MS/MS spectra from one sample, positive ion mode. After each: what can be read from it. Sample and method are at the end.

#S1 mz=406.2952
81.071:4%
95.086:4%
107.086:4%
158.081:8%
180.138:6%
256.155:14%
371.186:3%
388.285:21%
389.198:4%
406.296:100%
The ion is C24H40NO4+. Retention time: 429 s.
Peak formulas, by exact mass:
m/z 406.296 C24H40NO4+ precursor
m/z 388.285 C24H38NO3+ loss of H2O
m/z 256.155 C13H22NO4+
m/z 180.138 C11H18NO+
m/z 158.081 C7H12NO3+
m/z 107.086 C8H11+
m/z 95.086 C7H11+
m/z 81.071 C6H9+

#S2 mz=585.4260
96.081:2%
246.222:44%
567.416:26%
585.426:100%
The ion is C35H57N2O5+. Retention time: 454 s.
Peak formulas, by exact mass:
m/z 585.426 C35H57N2O5+ precursor
m/z 567.416 C35H55N2O4+ loss of H2O
m/z 246.222 C17H28N+
m/z 96.081 C6H10N+

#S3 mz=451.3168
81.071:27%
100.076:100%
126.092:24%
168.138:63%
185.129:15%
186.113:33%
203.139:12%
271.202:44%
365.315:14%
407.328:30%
Likely formula C25H42N2O5 ([M+H]+, ion C25H43N2O5+). Retention time: 462 s.
Peak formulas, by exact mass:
m/z 407.328 C24H43N2O3+ loss of CO2
m/z 271.202 C14H27N2O3+
m/z 203.139 C9H19N2O3+
m/z 186.113 C9H16NO3+
m/z 185.129 C9H17N2O2+
m/z 168.138 C10H18NO+
m/z 126.092 C7H12NO+
m/z 100.076 C5H10NO+
m/z 81.071 C6H9+

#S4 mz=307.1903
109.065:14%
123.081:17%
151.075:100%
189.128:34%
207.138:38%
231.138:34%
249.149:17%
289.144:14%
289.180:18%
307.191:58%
The ion is C18H27O4+. Retention time: 425 s.
Peak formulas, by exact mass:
m/z 307.191 C18H27O4+ precursor
m/z 289.180 C18H25O3+ loss of H2O
m/z 249.149 C15H21O3+ loss of C3H6O
m/z 231.138 C15H19O2+ loss of C3H8O2
m/z 207.138 C13H19O2+
m/z 189.128 C13H17O+
m/z 151.075 C9H11O2+
m/z 123.081 C8H11O+
m/z 109.065 C7H9O+

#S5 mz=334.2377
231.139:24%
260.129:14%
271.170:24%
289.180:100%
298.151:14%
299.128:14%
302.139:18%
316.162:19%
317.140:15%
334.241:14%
The ion is C20H32NO3+. Retention time: 434 s.
Peak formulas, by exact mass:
m/z 334.241 C20H32NO3+ precursor
m/z 289.180 C18H25O3+ loss of C2H7N
m/z 271.170 C18H23O2+ loss of C2H9NO
m/z 231.139 C15H19O2+

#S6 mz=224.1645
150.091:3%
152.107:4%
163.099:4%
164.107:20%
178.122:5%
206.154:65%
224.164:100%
Likely formula C13H21NO2 ([M+H]+, ion C13H22NO2+). Retention time: 481 s.
Peak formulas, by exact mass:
m/z 224.164 C13H22NO2+ precursor
m/z 206.154 C13H20NO+ loss of H2O
m/z 178.122 C11H16NO+ loss of C2H6O
m/z 164.107 C10H14NO+ loss of C3H8O
m/z 152.107 C9H14NO+ loss of C4H8O
m/z 150.091 C9H12NO+ loss of C4H10O

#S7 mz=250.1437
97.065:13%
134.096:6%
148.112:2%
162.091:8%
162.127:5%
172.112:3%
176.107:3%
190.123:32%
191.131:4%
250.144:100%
The ion is C14H20NO3+. Retention time: 426 s.
Peak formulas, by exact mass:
m/z 250.144 C14H20NO3+ precursor
m/z 191.131 C12H17NO+•
m/z 190.123 C12H16NO+ loss of C2H4O2
m/z 176.107 C11H14NO+ loss of C3H6O2
m/z 172.112 C12H14N+ loss of C2H6O3
m/z 162.127 C11H16N+ loss of C3H4O3
m/z 162.091 C10H12NO+ loss of C4H8O2
m/z 148.112 C10H14N+
m/z 134.096 C9H12N+
m/z 97.065 C6H9O+

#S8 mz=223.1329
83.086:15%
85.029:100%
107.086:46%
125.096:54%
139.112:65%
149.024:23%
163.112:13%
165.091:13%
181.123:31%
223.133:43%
The ion is C13H19O3+. Retention time: 475 s.
Peak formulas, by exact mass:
m/z 223.133 C13H19O3+ precursor
m/z 181.123 C11H17O2+ loss of C2H2O
m/z 165.091 C10H13O2+ loss of C3H6O
m/z 163.112 C11H15O+ loss of C2H4O2
m/z 139.112 C9H15O+ loss of C4H4O2
m/z 125.096 C8H13O+ loss of C5H6O2
m/z 107.086 C8H11+
m/z 85.029 C4H5O2+
m/z 83.086 C6H11+

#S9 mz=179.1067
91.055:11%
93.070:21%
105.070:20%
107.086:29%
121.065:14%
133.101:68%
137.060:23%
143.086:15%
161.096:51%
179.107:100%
The ion is C11H15O2+. Retention time: 458 s.
Peak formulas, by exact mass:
m/z 179.107 C11H15O2+ precursor
m/z 161.096 C11H13O+ loss of H2O
m/z 143.086 C11H11+ loss of 2 H2O
m/z 137.060 C8H9O2+ loss of C3H6
m/z 133.101 C10H13+ loss of CH2O2
m/z 121.065 C8H9O+ loss of C3H6O
m/z 107.086 C8H11+ loss of C3H4O2
m/z 105.070 C8H9+ loss of C3H6O2
m/z 93.070 C7H9+ loss of C4H6O2
m/z 91.055 C7H7+ loss of C4H8O2

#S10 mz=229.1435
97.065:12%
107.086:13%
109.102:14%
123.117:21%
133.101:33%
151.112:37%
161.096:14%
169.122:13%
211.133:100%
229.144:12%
Likely formula C12H20O4 ([M+H]+, ion C12H21O4+). Retention time: 475 s.
Peak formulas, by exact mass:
m/z 229.144 C12H21O4+ precursor
m/z 211.133 C12H19O3+ loss of H2O
m/z 169.122 C10H17O2+ loss of C2H4O2
m/z 161.096 C11H13O+ loss of CH8O3
m/z 151.112 C10H15O+ loss of C2H6O3
m/z 133.101 C10H13+ loss of C2H8O4
m/z 123.117 C9H15+
m/z 109.102 C8H13+
m/z 107.086 C8H11+
m/z 97.065 C6H9O+

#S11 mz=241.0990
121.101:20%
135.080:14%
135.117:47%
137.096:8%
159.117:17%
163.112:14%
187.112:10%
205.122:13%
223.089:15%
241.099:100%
The ion is C13H18ClO2+. Retention time: 488 s.
Peak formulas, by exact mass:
m/z 241.099 C13H18ClO2+ precursor
m/z 223.089 C13H16ClO+ loss of H2O
m/z 205.122 C13H17O2+ loss of HCl
m/z 187.112 C13H15O+ loss of H3ClO
m/z 163.112 C11H15O+ loss of C2H3ClO
m/z 159.117 C12H15+ loss of CH3ClO2
m/z 137.096 C9H13O+
m/z 135.117 C10H15+
m/z 135.080 C9H11O+
m/z 121.101 C9H13+

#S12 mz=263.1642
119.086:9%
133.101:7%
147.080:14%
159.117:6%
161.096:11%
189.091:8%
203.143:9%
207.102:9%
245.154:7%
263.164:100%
Level 3: related to the [M+H-H2O]+ ion of artemisinin, CC1CCC2C(C)C(=O)OC3OC4(C)CCC1C32OO4, with +CH2 -O (-1.9793 Da). That gives C16H23O3+. The scaffold is a hypothesis. Retention time: 456 s.
Peak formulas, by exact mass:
m/z 263.164 C16H23O3+ precursor
m/z 245.154 C16H21O2+ loss of H2O
m/z 207.102 C12H15O3+ loss of C4H8
m/z 203.143 C14H19O+ loss of C2H4O2
m/z 189.091 C12H13O2+ loss of C4H10O
m/z 161.096 C11H13O+
m/z 159.117 C12H15+
m/z 147.080 C10H11O+
m/z 133.101 C10H13+
m/z 119.086 C9H11+

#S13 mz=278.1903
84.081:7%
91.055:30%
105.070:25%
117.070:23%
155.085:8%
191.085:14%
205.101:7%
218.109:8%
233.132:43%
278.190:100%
The ion is C20H24N+. Likely class: Dibenzocycloheptenes. Retention time: 448 s.
Peak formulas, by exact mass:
m/z 278.190 C20H24N+ precursor
m/z 233.132 C18H17+ loss of C2H7N
m/z 218.109 C17H14+•
m/z 205.101 C16H13+ loss of C4H11N
m/z 191.085 C15H11+ loss of C5H13N
m/z 155.085 C12H11+
m/z 117.070 C9H9+
m/z 105.070 C8H9+
m/z 91.055 C7H7+
m/z 84.081 C5H10N+

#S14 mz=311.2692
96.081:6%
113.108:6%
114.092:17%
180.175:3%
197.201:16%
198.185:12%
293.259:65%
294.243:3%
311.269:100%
The ion is C18H35N2O2+. Retention time: 468 s.
Structure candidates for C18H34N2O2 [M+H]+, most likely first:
1,8-diazacycloicosane-2,9-dione, O=C1CCCCCCCCCCCNC(=O)CCCCCN1: 0.43
none of these: 0.57
Peak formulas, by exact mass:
m/z 311.269 C18H35N2O2+ precursor
m/z 294.243 C18H32NO2+ loss of NH3
m/z 293.259 C18H33N2O+ loss of H2O
m/z 198.185 C12H24NO+
m/z 197.201 C12H25N2+
m/z 180.175 C12H22N+
m/z 114.092 C6H12NO+
m/z 113.108 C6H13N2+
m/z 96.081 C6H10N+

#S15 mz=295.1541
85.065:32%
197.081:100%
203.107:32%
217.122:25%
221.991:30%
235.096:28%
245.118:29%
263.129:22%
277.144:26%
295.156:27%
Likely formula C16H22O5 ([M+H]+, ion C16H23O5+). Retention time: 479 s.
Structure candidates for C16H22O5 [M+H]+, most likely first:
COC1=C(OC)C(=O)C(CC=C(C)CCCO)=C(C)C1=O: 0.21
none of these: 0.79
Peak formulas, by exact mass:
m/z 295.156 C16H23O5+ precursor
m/z 277.144 C16H21O4+ loss of H2O
m/z 263.129 C15H19O4+ loss of CH4O
m/z 245.118 C15H17O3+ loss of CH6O2
m/z 217.122 C14H17O2+ loss of C2H6O3
m/z 203.107 C13H15O2+ loss of C3H8O3
m/z 197.081 C10H13O4+ loss of C6H10O
m/z 85.065 C5H9O+

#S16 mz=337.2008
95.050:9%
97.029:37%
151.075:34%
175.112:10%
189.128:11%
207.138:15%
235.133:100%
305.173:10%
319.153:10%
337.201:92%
The ion is C19H29O5+. Retention time: 449 s.
Peak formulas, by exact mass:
m/z 337.201 C19H29O5+ precursor
m/z 235.133 C14H19O3+
m/z 207.138 C13H19O2+
m/z 189.128 C13H17O+
m/z 175.112 C12H15O+
m/z 151.075 C9H11O2+
m/z 97.029 C5H5O2+
m/z 95.050 C6H7O+

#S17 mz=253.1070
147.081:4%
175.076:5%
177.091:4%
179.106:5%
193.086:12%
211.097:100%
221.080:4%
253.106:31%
The ion is C13H17O5+. Retention time: 472 s.
Peak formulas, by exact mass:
m/z 253.106 C13H17O5+ precursor
m/z 211.097 C11H15O4+ loss of C2H2O
m/z 193.086 C11H13O3+ loss of C2H4O2
m/z 177.091 C11H13O2+ loss of C2H4O3
m/z 175.076 C11H11O2+ loss of C2H6O3
m/z 147.081 C10H11O+

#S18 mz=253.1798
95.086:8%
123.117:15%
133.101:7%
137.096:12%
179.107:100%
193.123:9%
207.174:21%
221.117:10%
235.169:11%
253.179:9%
The ion is C15H25O3+. Retention time: 469 s.
Peak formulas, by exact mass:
m/z 253.179 C15H25O3+ precursor
m/z 235.169 C15H23O2+ loss of H2O
m/z 207.174 C14H23O+ loss of CH2O2
m/z 193.123 C12H17O2+ loss of C3H8O
m/z 179.107 C11H15O2+ loss of C4H10O
m/z 137.096 C9H13O+
m/z 133.101 C10H13+
m/z 123.117 C9H15+
m/z 95.086 C7H11+

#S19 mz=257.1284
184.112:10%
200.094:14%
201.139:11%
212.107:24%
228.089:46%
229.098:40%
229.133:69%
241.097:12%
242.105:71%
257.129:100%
The ion is C15H17N2O2+. Retention time: 439 s.
Peak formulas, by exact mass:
m/z 257.129 C15H17N2O2+ precursor
m/z 242.105 C14H14N2O2+•
m/z 241.097 C14H13N2O2+ loss of CH4
m/z 229.133 C14H17N2O+ loss of CO
m/z 229.098 C13H13N2O2+ loss of C2H4
m/z 212.107 C14H14NO+ loss of CH3NO
m/z 201.139 C13H17N2+ loss of C2O2
m/z 200.094 C12H12N2O+•
m/z 184.112 C13H14N+ loss of C2H3NO2

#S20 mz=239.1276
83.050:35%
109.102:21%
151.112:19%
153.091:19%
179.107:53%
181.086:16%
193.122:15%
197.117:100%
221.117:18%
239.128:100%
Likely formula C13H18O4 ([M+H]+, ion C13H19O4+). Retention time: 455 s.
Peak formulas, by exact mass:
m/z 239.128 C13H19O4+ precursor
m/z 221.117 C13H17O3+ loss of H2O
m/z 197.117 C11H17O3+ loss of C2H2O
m/z 193.122 C12H17O2+ loss of CH2O2
m/z 181.086 C10H13O3+ loss of C3H6O
m/z 179.107 C11H15O2+ loss of C2H4O2
m/z 153.091 C9H13O2+ loss of C4H6O2
m/z 151.112 C10H15O+ loss of C3H4O3
m/z 109.102 C8H13+
m/z 83.050 C5H7O+

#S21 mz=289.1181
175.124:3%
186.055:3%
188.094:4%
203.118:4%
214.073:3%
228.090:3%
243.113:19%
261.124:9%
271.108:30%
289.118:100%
Likely formula C15H16N2O4 ([M+H]+, ion C15H17N2O4+). Retention time: 457 s.
Peak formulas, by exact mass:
m/z 289.118 C15H17N2O4+ precursor
m/z 271.108 C15H15N2O3+ loss of H2O
m/z 261.124 C14H17N2O3+ loss of CO
m/z 243.113 C14H15N2O2+ loss of CH2O2
m/z 203.118 C12H15N2O+ loss of C3H2O3
m/z 188.094 C11H12N2O+•
m/z 186.055 C11H8NO2+
m/z 175.124 C11H15N2+

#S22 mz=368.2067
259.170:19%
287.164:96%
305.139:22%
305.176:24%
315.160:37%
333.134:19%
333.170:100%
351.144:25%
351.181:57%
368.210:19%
Likely formula C19H26O6 ([M+NH4]+, ion C19H30NO6+). Retention time: 423 s.
Peak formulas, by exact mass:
m/z 368.210 C19H30NO6+ precursor
m/z 351.181 C19H27O6+ loss of NH3
m/z 333.170 C19H25O5+ loss of H2O + NH3
m/z 315.160 C19H23O4+ loss of 2 H2O + NH3
m/z 305.176 C18H25O4+ loss of CH5NO2
m/z 305.139 C17H21O5+ loss of C2H9NO
m/z 259.170 C17H23O2+

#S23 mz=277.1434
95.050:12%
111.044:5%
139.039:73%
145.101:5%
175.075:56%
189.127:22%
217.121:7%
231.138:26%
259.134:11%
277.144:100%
The ion is C16H21O4+. Retention time: 443 s.
Peak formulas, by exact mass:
m/z 277.144 C16H21O4+ precursor
m/z 259.134 C16H19O3+ loss of H2O
m/z 231.138 C15H19O2+ loss of CH2O2
m/z 189.127 C13H17O+ loss of C3H4O3
m/z 175.075 C11H11O2+
m/z 145.101 C11H13+
m/z 139.039 C7H7O3+
m/z 111.044 C6H7O2+
m/z 95.050 C6H7O+

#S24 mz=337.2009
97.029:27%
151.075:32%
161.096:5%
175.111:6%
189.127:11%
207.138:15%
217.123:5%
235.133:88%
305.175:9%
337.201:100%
The ion is C19H29O5+. Retention time: 472 s.
Peak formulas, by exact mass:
m/z 337.201 C19H29O5+ precursor
m/z 305.175 C18H25O4+ loss of CH4O
m/z 235.133 C14H19O3+
m/z 217.123 C14H17O2+
m/z 207.138 C13H19O2+
m/z 175.111 C12H15O+
m/z 161.096 C11H13O+
m/z 151.075 C9H11O2+
m/z 97.029 C5H5O2+

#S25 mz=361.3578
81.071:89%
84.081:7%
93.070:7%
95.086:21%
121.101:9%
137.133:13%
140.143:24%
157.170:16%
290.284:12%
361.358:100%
Likely formula C24H44N2 ([M+H]+, ion C24H45N2+). Retention time: 482 s.
Structure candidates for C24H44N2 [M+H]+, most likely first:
CC(C)=CCCC(C)=CCCC(C)=CCN(CC=C(C)C)CCCCN (in silico): 0.21
none of these: 0.79
Peak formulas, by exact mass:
m/z 361.358 C24H45N2+ precursor
m/z 290.284 C20H36N+ loss of C4H9N
m/z 157.170 C9H21N2+
m/z 140.143 C9H18N+
m/z 137.133 C10H17+
m/z 121.101 C9H13+
m/z 95.086 C7H11+
m/z 93.070 C7H9+
m/z 84.081 C5H10N+
m/z 81.071 C6H9+

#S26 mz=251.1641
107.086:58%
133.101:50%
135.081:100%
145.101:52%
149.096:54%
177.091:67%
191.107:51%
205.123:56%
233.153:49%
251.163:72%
Likely formula C15H22O3 ([M+H]+, ion C15H23O3+). Retention time: 449 s.
Peak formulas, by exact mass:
m/z 251.163 C15H23O3+ precursor
m/z 205.123 C13H17O2+ loss of C2H6O
m/z 191.107 C12H15O2+ loss of C3H8O
m/z 177.091 C11H13O2+ loss of C4H10O
m/z 149.096 C10H13O+
m/z 145.101 C11H13+
m/z 135.081 C9H11O+
m/z 133.101 C10H13+
m/z 107.086 C8H11+

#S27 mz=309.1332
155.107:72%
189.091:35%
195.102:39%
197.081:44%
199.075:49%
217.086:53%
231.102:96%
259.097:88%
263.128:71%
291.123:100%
Likely formula C16H20O6 ([M+H]+, ion C16H21O6+). Retention time: 470 s.
Structure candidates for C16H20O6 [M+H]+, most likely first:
COC1=C(OC)C(=O)C(CC=C(C)CCC(=O)O)=C(C)C1=O: 0.10
COC1=C(OC)C(=O)C(CCC2(C)CCC(=O)O2)=C(C)C1=O: 0.07
COCC12C(=O)C(OC)=CC(=O)C1CC=C(C)C2CC(=O)O: 0.05
none of these: 0.78
Peak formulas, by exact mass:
m/z 291.123 C16H19O5+ loss of H2O
m/z 263.128 C15H19O4+ loss of CH2O2
m/z 259.097 C15H15O4+ loss of CH6O2
m/z 231.102 C14H15O3+ loss of C2H6O3
m/z 217.086 C13H13O3+ loss of C3H8O3
m/z 199.075 C13H11O2+
m/z 197.081 C10H13O4+
m/z 195.102 C11H15O3+
m/z 189.091 C12H13O2+
m/z 155.107 C9H15O2+

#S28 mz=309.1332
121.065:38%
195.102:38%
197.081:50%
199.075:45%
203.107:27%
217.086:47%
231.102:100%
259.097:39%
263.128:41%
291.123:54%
Likely formula C16H20O6 ([M+H]+, ion C16H21O6+). Likely class: Prenol lipids. Retention time: 440 s.
Structure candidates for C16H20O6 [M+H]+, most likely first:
COC1=C(OC)C(=O)C(CCC2(C)CCC(=O)O2)=C(C)C1=O: 0.30
COC1=C(OC)C(=O)C(CC=C(C)CCC(=O)O)=C(C)C1=O: 0.17
COCC12C(=O)C(OC)=CC(=O)C1CC=C(C)C2CC(=O)O: 0.09
C=CCC1=C(C(C)(C)CC(=O)O)C(=O)C(OC)=C(OC)C1=O: 0.04
none of these: 0.40
Peak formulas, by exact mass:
m/z 263.128 C15H19O4+ loss of CH2O2
m/z 259.097 C15H15O4+ loss of CH6O2
m/z 231.102 C14H15O3+ loss of C2H6O3
m/z 217.086 C13H13O3+ loss of C3H8O3
m/z 203.107 C13H15O2+
m/z 199.075 C13H11O2+
m/z 197.081 C10H13O4+
m/z 195.102 C11H15O3+
m/z 121.065 C8H9O+

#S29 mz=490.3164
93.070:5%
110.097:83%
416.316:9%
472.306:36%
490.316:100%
The ion is C28H44NO6+. Retention time: 423 s.
Peak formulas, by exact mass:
m/z 490.316 C28H44NO6+ precursor
m/z 472.306 C28H42NO5+ loss of H2O
m/z 416.316 C26H42NO3+ loss of C2H2O3
m/z 110.097 C7H12N+
m/z 93.070 C7H9+

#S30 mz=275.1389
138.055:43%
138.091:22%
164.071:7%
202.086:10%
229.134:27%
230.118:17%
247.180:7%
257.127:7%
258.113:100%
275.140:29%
Likely formula C15H18N2O3 ([M+H]+, ion C15H19N2O3+). Retention time: 436 s.
Peak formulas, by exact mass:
m/z 275.140 C15H19N2O3+ precursor
m/z 258.113 C15H16NO3+ loss of NH3
m/z 230.118 C14H16NO2+ loss of CH3NO
m/z 229.134 C14H17N2O+ loss of CH2O2
m/z 202.086 C12H12NO2+ loss of C3H7NO
m/z 164.071 C9H10NO2+
m/z 138.091 C8H12NO+
m/z 138.055 C7H8NO2+

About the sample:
Source given for the study: environmental samples
Mass spectrometer: Q Exactive
Preparation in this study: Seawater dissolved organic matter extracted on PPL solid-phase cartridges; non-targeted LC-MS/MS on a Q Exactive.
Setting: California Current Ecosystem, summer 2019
Extract: PPL solid-phase extraction
Material: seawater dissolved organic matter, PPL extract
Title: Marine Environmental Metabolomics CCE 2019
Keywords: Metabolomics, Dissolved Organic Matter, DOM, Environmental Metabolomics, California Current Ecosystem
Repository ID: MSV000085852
